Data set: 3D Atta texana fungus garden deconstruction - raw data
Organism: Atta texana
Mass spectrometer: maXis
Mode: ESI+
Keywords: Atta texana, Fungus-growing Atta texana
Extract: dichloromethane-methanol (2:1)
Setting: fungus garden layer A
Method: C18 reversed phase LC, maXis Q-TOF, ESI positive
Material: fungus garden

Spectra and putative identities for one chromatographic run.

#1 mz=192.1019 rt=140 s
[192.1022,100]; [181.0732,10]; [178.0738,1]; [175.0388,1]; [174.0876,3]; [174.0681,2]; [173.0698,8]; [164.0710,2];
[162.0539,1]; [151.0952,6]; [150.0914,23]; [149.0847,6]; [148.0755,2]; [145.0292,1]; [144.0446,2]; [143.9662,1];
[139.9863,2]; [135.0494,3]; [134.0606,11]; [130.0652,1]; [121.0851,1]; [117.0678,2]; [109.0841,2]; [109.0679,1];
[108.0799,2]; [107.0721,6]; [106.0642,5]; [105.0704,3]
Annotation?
Composition C11H14NO2+; not identified further.
Peaks:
192.1022 precursor
164.0710 C9H10NO2+ (loss of C2H4)
162.0539 C9H8NO2+ (loss of C2H6)
150.0914 C9H12NO+ (loss of C2H2O)
148.0755 C9H10NO+ (loss of C2H4O)
144.0446 C9H6NO+ (loss of C2H8O)
134.0606 C8H8NO+ (loss of C3H6O)
130.0652 C9H8N+ (loss of C2H6O2)
108.0799 C7H10N+ (loss of C4H4O2)
107.0721 C7H9N+•
106.0642 C7H8N+ (loss of C4H6O2)
105.0704 C8H9+ (loss of C3H5NO2)

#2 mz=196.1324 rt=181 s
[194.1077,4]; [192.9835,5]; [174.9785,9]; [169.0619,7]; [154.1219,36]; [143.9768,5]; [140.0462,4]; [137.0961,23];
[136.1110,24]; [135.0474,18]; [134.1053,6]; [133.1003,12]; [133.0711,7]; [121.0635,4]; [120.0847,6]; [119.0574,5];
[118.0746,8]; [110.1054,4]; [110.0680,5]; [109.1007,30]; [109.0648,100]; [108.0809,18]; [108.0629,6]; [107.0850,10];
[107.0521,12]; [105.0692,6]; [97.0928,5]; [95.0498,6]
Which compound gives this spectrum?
Composition C11H18NO2+; not identified further.
Peaks:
154.1219 C9H16NO+ (loss of C2H2O)
137.0961 C9H13O+ (loss of C2H5NO)
136.1110 C9H14N+ (loss of C2H4O2)
133.1003 C10H13+ (loss of CH5NO2)
109.1007 C8H13+ (loss of C3H5NO2)
109.0648 C7H9O+ (loss of C4H9NO)
108.0809 C7H10N+ (loss of C4H8O2)
107.0850 C8H11+ (loss of C3H7NO2)
105.0692 C8H9+ (loss of C3H9NO2)
95.0498 C6H7O+

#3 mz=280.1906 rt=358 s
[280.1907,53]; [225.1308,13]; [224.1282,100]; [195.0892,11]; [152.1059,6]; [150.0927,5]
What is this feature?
C16H26NO3+; most likely C16H25NO3 as [M+H]+. No structure assigned.
Peaks:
280.1907 precursor
224.1282 C12H18NO3+ (loss of C4H8)
195.0892 C10H13NO3+•
152.1059 C9H14NO+

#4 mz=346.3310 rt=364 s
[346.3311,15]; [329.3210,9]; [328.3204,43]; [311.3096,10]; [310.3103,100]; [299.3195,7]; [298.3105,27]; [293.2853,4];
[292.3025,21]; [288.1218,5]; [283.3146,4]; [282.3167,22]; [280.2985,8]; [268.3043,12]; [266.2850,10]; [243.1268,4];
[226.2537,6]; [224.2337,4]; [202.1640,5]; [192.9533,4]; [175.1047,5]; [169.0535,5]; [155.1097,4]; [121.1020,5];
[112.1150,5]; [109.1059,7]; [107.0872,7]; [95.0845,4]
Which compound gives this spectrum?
C20H44NO3+; most likely C20H43NO3 as [M+H]+. No structure assigned.
Peaks:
346.3311 precursor
328.3204 C20H42NO2+ (loss of H2O)
310.3103 C20H40NO+ (loss of 2 H2O)
298.3105 C19H40NO+ (loss of CH4O2)
280.2985 C19H38N+ (loss of CH6O3)
266.2850 C18H36N+ (loss of C2H8O3)
226.2537 C15H32N+
95.0845 C7H11+

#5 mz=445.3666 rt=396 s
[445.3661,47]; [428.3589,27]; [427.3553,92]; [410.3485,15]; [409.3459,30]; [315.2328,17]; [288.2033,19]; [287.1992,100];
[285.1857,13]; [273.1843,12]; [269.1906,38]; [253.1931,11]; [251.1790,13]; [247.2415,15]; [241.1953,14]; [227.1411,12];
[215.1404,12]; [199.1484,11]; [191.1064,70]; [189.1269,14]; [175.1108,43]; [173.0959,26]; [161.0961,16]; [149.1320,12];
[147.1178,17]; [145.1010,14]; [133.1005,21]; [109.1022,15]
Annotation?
Composition C29H49O3+; not identified further. Likely class: Steroids and steroid derivatives.
Peaks:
445.3661 precursor
427.3553 C29H47O2+ (loss of H2O)
409.3459 C29H45O+ (loss of 2 H2O)
315.2328 C21H31O2+
287.1992 C19H27O2+
273.1843 C18H25O2+
247.2415 C18H31+
241.1953 C18H25+
199.1484 C15H19+
191.1064 C12H15O2+
189.1269 C13H17O+
175.1108 C12H15O+
173.0959 C12H13O+
161.0961 C11H13O+
149.1320 C11H17+
145.1010 C11H13+
133.1005 C10H13+

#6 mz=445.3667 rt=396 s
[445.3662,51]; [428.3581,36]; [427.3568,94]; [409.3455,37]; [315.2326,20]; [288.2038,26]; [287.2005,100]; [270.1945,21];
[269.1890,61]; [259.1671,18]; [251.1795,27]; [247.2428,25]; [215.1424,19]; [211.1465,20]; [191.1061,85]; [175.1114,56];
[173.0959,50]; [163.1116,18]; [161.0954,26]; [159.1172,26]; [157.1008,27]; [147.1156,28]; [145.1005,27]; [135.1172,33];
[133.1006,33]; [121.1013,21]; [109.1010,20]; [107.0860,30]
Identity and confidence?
Composition C29H49O3+; not identified further. Likely class: Steroids and steroid derivatives.
Peaks:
445.3662 precursor
427.3568 C29H47O2+ (loss of H2O)
409.3455 C29H45O+ (loss of 2 H2O)
315.2326 C21H31O2+
287.2005 C19H27O2+
247.2428 C18H31+
215.1424 C15H19O+
191.1061 C12H15O2+
175.1114 C12H15O+
173.0959 C12H13O+
163.1116 C11H15O+
161.0954 C11H13O+
159.1172 C12H15+
157.1008 C12H13+
145.1005 C11H13+
135.1172 C10H15+
133.1006 C10H13+
121.1013 C9H13+
109.1010 C8H13+
107.0860 C8H11+

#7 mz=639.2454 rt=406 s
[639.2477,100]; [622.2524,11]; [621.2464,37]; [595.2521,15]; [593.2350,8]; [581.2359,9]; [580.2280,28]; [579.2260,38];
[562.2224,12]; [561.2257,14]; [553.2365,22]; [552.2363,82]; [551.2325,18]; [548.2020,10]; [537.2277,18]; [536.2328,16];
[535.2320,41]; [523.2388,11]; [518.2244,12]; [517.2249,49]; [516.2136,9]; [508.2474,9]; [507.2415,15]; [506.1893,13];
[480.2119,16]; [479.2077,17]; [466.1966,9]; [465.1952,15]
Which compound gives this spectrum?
C35H35N4O8+; most likely C35H34N4O8 as [M+H]+. No structure assigned. Likely class: Tetrapyrroles and derivatives.
Peaks:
639.2477 precursor
595.2521 C34H35N4O6+ (loss of CO2)
581.2359 C33H33N4O6+ (loss of C2H2O2)
580.2280 C33H32N4O6+•
561.2257 C34H31N3O5+•
552.2363 C34H34NO6+ (loss of CHN3O2)
548.2020 C29H30N3O8+ (loss of C6H5N)
517.2249 C32H29N4O3+
508.2474 C33H34NO4+
507.2415 C33H33NO4+•
506.1893 C27H28N3O7+
480.2119 C26H30N3O6+
466.1966 C25H28N3O6+

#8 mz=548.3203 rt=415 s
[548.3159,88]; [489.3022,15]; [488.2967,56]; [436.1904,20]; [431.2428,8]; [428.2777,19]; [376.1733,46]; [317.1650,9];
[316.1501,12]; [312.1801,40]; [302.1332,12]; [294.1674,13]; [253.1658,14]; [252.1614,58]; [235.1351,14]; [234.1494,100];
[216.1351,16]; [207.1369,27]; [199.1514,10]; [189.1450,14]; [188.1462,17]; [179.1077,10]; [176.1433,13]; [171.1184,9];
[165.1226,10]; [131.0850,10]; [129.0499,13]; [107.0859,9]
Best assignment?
C28H47NNaO8+; most likely C28H47NO8 as [M+Na]+. No structure assigned. Likely class: Carboxylic acids and derivatives.
Peaks:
548.3159 precursor
488.2967 C26H43NNaO6+ (loss of C2H4O2)
431.2428 C25H35O6+
376.1733 C18H27NNaO6+
316.1501 C16H23NNaO4+
312.1801 C16H26NO5+
294.1674 C14H25NNaO4+
235.1351 C17H17N+•
234.1494 C14H20NO2+
216.1351 C12H19NNaO+
207.1369 C13H19O2+
176.1433 C12H18N+
131.0850 C10H11+
107.0859 C8H11+

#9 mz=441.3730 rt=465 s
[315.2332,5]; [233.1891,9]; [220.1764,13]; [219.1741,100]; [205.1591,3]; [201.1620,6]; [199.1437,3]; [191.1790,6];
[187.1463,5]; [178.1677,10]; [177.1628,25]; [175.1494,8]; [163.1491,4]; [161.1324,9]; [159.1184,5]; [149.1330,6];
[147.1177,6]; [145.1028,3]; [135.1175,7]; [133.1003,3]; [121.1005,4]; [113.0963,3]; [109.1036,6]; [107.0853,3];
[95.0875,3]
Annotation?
C30H49O2+; most likely C30H48O2 as [M+H]+. No structure assigned.
Peaks:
233.1891 C16H25O+
219.1741 C15H23O+
191.1790 C14H23+
177.1628 C13H21+
161.1324 C12H17+
149.1330 C11H17+
135.1175 C10H15+

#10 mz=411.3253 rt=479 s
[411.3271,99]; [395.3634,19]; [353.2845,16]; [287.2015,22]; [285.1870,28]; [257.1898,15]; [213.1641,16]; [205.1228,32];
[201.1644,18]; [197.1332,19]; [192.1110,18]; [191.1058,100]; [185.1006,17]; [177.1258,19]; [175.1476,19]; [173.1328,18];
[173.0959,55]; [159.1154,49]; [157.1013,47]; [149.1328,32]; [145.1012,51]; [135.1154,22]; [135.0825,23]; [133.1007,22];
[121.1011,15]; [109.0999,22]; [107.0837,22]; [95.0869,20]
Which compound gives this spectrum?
Composition C28H43O2+; not identified further. Likely class: Steroids and steroid derivatives.
Peaks:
411.3271 precursor
353.2845 C25H37O+ (loss of C3H6O)
287.2015 C19H27O2+
257.1898 C18H25O+
213.1641 C16H21+
205.1228 C13H17O2+
201.1644 C15H21+
191.1058 C12H15O2+
175.1476 C13H19+
173.1328 C13H17+
173.0959 C12H13O+
157.1013 C12H13+
149.1328 C11H17+
145.1012 C11H13+
133.1007 C10H13+
121.1011 C9H13+
Structure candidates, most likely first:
1alpha,25-dihydroxyvitamin D2, C=C1C(=CC=C2CCCC3(C)C2CCC3C(C)C=CC(C)C(C)(C)O)CC(O)CC1O as [M+H-H2O]+: 0.25
C=C1C(=CC=C2CCCC3(C)C2CCC3C(C)CCCC(C)(C)O)CC(O)C(=C)C1O as [M+H-H2O]+: 0.16
C=C(C)C(C)C=CC(C)C1CCC2C(=CC=C3CC(O)CC(O)C3=C)CCCC21C as [M+H]+: 0.09
not listed: 0.50

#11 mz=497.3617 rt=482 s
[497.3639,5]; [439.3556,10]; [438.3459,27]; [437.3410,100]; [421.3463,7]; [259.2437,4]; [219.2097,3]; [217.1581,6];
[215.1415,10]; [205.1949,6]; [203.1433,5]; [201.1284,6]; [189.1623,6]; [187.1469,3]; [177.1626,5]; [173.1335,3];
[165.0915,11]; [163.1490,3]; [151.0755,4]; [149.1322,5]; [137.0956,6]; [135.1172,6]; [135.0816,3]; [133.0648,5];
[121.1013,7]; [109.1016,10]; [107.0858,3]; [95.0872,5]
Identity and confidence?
Composition C32H49O4+; not identified further.
Peaks:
497.3639 precursor
439.3556 C30H47O2+ (loss of C2H2O2)
437.3410 C30H45O2+ (loss of C2H4O2)
421.3463 C30H45O+ (loss of C2H4O3)
217.1581 C15H21O+
215.1415 C15H19O+
205.1949 C15H25+
203.1433 C14H19O+
177.1626 C13H21+
165.0915 C10H13O2+
149.1322 C11H17+
137.0956 C9H13O+
135.1172 C10H15+
133.0648 C9H9O+
121.1013 C9H13+
109.1016 C8H13+

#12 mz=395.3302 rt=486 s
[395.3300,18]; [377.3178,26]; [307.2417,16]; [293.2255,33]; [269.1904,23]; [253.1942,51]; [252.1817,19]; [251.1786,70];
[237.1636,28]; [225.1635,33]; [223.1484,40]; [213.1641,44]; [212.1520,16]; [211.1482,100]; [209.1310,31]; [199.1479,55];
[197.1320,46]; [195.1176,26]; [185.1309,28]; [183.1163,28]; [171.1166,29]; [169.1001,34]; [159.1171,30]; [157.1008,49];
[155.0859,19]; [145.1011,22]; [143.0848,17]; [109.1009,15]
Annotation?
Composition C28H43O+; not identified further. Likely class: Steroids and steroid derivatives.
Peaks:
395.3300 precursor
377.3178 C28H41+ (loss of H2O)
307.2417 C23H31+ (loss of C5H12O)
293.2255 C22H29+
269.1904 C19H25O+
253.1942 C19H25+
251.1786 C19H23+
237.1636 C18H21+
225.1635 C17H21+
223.1484 C17H19+
213.1641 C16H21+
211.1482 C16H19+
199.1479 C15H19+
197.1320 C15H17+
183.1163 C14H15+
171.1166 C13H15+
169.1001 C13H13+
159.1171 C12H15+
157.1008 C12H13+
155.0859 C12H11+
145.1011 C11H13+
143.0848 C11H11+
109.1009 C8H13+

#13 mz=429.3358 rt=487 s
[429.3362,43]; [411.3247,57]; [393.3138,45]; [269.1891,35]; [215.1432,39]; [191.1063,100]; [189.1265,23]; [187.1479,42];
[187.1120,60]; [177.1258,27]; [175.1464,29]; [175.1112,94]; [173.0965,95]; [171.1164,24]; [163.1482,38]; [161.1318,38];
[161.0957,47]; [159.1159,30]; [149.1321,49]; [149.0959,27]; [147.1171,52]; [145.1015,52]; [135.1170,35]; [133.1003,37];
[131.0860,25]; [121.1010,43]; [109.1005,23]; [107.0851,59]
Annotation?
C28H45O3+; most likely C28H44O3 as [M+H]+. No structure assigned. Likely class: Steroids and steroid derivatives.
Peaks:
429.3362 precursor
411.3247 C28H43O2+ (loss of H2O)
393.3138 C28H41O+ (loss of 2 H2O)
269.1891 C19H25O+
215.1432 C15H19O+
191.1063 C12H15O2+
189.1265 C13H17O+
187.1479 C14H19+
187.1120 C13H15O+
175.1112 C12H15O+
173.0965 C12H13O+
171.1164 C13H15+
163.1482 C12H19+
161.1318 C12H17+
161.0957 C11H13O+
159.1159 C12H15+
149.1321 C11H17+
149.0959 C10H13O+
147.1171 C11H15+
145.1015 C11H13+
135.1170 C10H15+
133.1003 C10H13+
131.0860 C10H11+
121.1010 C9H13+
109.1005 C8H13+
107.0851 C8H11+
Structure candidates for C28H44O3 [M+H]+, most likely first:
Ergosterol peroxide, CC(C)C(C)C=CC(C)C1CCC2C1(C)CCC1C23C=CC2(CC(O)CCC12C)OO3: 0.31
CC(C)CC=CC(C)C1CCC2C1(C)CCC1C23C=CC2(CC(C)(O)CCC12C)OO3: 0.09
CC(C)C(C)C=CC(C)C1CCC2(C)C1CCC1C3(C)CCC(O)CC34C=CC12OO4: 0.04
not listed: 0.56

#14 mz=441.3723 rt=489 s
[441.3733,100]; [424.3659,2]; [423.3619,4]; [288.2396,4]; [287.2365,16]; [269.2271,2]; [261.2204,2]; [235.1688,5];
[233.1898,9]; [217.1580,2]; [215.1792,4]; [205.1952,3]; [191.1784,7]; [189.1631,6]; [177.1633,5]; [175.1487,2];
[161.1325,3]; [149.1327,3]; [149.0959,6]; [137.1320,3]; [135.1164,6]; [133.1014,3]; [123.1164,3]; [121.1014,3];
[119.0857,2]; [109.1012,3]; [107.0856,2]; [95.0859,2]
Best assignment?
C30H48O2, [M+H]+: 11-oxo-alpha-amyrin or an isomer (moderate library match). CC1CCC2(C)CCC3(C)C(=CC(=O)C4C5(C)CCC(O)C(C)(C)C5CCC43C)C2C1C. Belongs to Lipids and lipid-like molecules > Prenol lipids.
Peaks:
441.3733 precursor
423.3619 C30H47O+ (loss of H2O)
287.2365 C20H31O+
269.2271 C20H29+
235.1688 C15H23O2+
233.1898 C16H25O+
215.1792 C16H23+
191.1784 C14H23+
189.1631 C14H21+
177.1633 C13H21+
175.1487 C13H19+
161.1325 C12H17+
149.1327 C11H17+
149.0959 C10H13O+
137.1320 C10H17+
135.1164 C10H15+
133.1014 C10H13+
123.1164 C9H15+
121.1014 C9H13+
119.0857 C9H11+
109.1012 C8H13+
107.0856 C8H11+
95.0859 C7H11+

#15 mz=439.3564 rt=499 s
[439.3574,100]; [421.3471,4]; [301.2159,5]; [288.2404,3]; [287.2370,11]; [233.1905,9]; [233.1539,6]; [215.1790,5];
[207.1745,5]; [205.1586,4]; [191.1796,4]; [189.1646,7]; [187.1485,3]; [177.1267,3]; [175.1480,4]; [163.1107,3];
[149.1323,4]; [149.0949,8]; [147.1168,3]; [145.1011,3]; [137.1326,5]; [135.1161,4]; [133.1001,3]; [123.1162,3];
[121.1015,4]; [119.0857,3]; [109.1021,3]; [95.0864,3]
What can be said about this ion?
C30H47O2+; most likely C30H46O2 as [M+H]+. No structure assigned. Likely class: Prenol lipids.
Peaks:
439.3574 precursor
421.3471 C30H45O+ (loss of H2O)
301.2159 C20H29O2+
287.2370 C20H31O+
233.1905 C16H25O+
233.1539 C15H21O2+
215.1790 C16H23+
207.1745 C14H23O+
205.1586 C14H21O+
191.1796 C14H23+
187.1485 C14H19+
177.1267 C12H17O+
175.1480 C13H19+
163.1107 C11H15O+
149.1323 C11H17+
149.0949 C10H13O+
147.1168 C11H15+
145.1011 C11H13+
137.1326 C10H17+
135.1161 C10H15+
133.1001 C10H13+
123.1162 C9H15+
121.1015 C9H13+
119.0857 C9H11+

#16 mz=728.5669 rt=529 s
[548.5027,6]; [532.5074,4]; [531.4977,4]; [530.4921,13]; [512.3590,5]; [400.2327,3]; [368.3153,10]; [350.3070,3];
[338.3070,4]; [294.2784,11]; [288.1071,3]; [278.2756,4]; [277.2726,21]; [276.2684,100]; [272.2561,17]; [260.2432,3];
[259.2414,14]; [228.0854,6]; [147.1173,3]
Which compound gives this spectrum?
[M+H]+ of HexCer 35:2;O3, C41H77NO9.
Peaks:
548.5027 C35H66NO3+
532.5074 C35H66NO2+
530.4921 C35H64NO2+
512.3590 C28H50NO7+
368.3153 C22H42NO3+
294.2784 C19H36NO+
276.2684 C19H34N+
259.2414 C19H31+
228.0854 C10H14NO5+

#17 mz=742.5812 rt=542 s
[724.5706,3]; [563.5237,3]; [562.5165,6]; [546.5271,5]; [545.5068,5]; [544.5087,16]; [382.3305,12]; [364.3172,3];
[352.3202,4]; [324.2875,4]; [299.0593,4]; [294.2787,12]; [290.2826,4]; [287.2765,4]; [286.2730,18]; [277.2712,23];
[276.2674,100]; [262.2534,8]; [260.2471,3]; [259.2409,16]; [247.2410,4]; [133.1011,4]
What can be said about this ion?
[M+H]+ of HexCer 36:2;O3, C42H79NO9.
Peaks:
562.5165 C36H68NO3+
545.5068 C40H65+
544.5087 C36H66NO2+
382.3305 C23H44NO3+
352.3202 C22H42NO2+
324.2875 C20H38NO2+
294.2787 C19H36NO+
286.2730 C17H36NO2+
276.2674 C19H34N+
262.2534 C18H32N+
259.2409 C19H31+

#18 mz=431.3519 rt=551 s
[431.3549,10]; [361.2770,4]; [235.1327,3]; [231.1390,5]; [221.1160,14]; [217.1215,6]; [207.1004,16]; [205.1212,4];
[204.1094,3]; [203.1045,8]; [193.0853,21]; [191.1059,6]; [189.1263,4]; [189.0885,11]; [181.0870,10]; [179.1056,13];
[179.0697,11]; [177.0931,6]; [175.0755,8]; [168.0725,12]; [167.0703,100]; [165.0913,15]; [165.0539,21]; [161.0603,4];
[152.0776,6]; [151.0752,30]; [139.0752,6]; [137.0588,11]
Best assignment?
Tentative composition C28H47O3+.
Peaks:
431.3549 precursor
221.1160 C13H17O3+
217.1215 C14H17O2+
207.1004 C12H15O3+
205.1212 C13H17O2+
193.0853 C11H13O3+
191.1059 C12H15O2+
189.1263 C13H17O+
179.1056 C11H15O2+
179.0697 C10H11O3+
175.0755 C11H11O2+
167.0703 C9H11O3+
165.0913 C10H13O2+
165.0539 C9H9O3+
161.0603 C10H9O2+
151.0752 C9H11O2+
139.0752 C8H11O2+
137.0588 C8H9O2+

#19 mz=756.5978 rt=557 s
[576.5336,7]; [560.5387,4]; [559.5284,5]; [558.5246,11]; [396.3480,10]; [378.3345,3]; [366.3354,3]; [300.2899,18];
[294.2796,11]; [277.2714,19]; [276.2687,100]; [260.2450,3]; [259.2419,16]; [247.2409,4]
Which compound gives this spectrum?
C43H82NO9+; most likely C43H81NO9 as [M+H]+. No structure assigned. Likely class: Sphingolipids.
Peaks:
576.5336 C37H70NO3+
560.5387 C37H70NO2+
558.5246 C37H68NO2+
396.3480 C24H46NO3+
300.2899 C18H38NO2+
294.2796 C19H36NO+
276.2687 C19H34N+
259.2419 C19H31+
247.2409 C18H31+

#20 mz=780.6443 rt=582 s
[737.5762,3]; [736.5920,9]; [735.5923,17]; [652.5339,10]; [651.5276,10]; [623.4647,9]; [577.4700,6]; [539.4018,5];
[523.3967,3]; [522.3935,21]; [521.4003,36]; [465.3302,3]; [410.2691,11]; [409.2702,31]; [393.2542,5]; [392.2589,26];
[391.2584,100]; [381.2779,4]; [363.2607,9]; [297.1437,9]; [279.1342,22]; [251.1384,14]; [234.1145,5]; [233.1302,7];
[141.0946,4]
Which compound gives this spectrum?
No confident match or formula.

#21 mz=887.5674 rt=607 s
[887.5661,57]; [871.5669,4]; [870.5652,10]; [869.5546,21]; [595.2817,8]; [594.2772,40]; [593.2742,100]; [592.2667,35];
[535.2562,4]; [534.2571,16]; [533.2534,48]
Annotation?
C55H75N4O6+; most likely C55H74N4O6 as [M+H]+. No structure assigned. Likely class: Tetrapyrroles and derivatives.
Peaks:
887.5661 precursor
869.5546 C55H73N4O5+ (loss of H2O)
593.2742 C35H37N4O5+
592.2667 C37H38NO6+
533.2534 C33H33N4O3+

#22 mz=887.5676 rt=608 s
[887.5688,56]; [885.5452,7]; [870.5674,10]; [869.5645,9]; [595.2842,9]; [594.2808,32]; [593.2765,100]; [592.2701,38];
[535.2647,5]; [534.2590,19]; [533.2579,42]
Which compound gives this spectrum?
C55H75N4O6+; most likely C55H74N4O6 as [M+H]+. No structure assigned. Likely class: Tetrapyrroles and derivatives.
Peaks:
887.5688 precursor
593.2765 C35H37N4O5+
592.2701 C37H38NO6+
533.2579 C35H35NO4+•

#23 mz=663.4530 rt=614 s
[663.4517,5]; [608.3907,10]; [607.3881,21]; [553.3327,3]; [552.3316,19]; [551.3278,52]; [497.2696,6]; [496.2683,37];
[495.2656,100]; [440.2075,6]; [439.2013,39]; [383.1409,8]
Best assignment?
Tris(2,4-di-tert-butylphenyl)phosphate, C42H63O4P, [M+H]+, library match (level 2). SMILES CC(C)(C)c1ccc(OP(=O)(Oc2ccc(C(C)(C)C)cc2C(C)(C)C)Oc2ccc(C(C)(C)C)cc2C(C)(C)C)c(C(C)(C)C)c1 No standard was run, so an isomer is possible. Compound class: Organic acids and derivatives / Organic phosphoric acids and derivatives.
Peaks:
663.4517 precursor
607.3881 C38H56O4P+ (loss of C4H8)
551.3278 C34H48O4P+
495.2656 C30H40O4P+
439.2013 C26H32O4P+
383.1409 C22H24O4P+

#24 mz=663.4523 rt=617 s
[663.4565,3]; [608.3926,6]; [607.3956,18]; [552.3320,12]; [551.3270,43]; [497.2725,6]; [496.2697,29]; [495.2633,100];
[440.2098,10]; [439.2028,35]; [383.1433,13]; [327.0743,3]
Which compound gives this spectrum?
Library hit: Tris(2,4-di-tert-butylphenyl)phosphate; C42H63O4P; [M+H]+; CC(C)(C)c1ccc(OP(=O)(Oc2ccc(C(C)(C)C)cc2C(C)(C)C)Oc2ccc(C(C)(C)C)cc2C(C)(C)C)c(C(C)(C)C)c1. Class: Organic acids and derivatives / Organic phosphoric acids and derivatives.
Peaks:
663.4565 precursor
551.3270 C34H48O4P+
495.2633 C30H40O4P+
439.2028 C26H32O4P+

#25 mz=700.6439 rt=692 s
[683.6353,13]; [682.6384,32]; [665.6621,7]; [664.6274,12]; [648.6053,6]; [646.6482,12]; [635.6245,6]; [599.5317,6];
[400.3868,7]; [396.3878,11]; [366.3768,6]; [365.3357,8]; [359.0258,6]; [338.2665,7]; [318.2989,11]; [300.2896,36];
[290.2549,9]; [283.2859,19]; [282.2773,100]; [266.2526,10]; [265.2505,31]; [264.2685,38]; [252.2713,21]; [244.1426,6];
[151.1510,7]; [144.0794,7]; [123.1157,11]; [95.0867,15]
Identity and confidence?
Composition C42H86NO6+; not identified further.
Peaks:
318.2989 C18H40NO3+
300.2896 C18H38NO2+
282.2773 C18H36NO+
264.2685 C18H34N+
123.1157 C9H15+
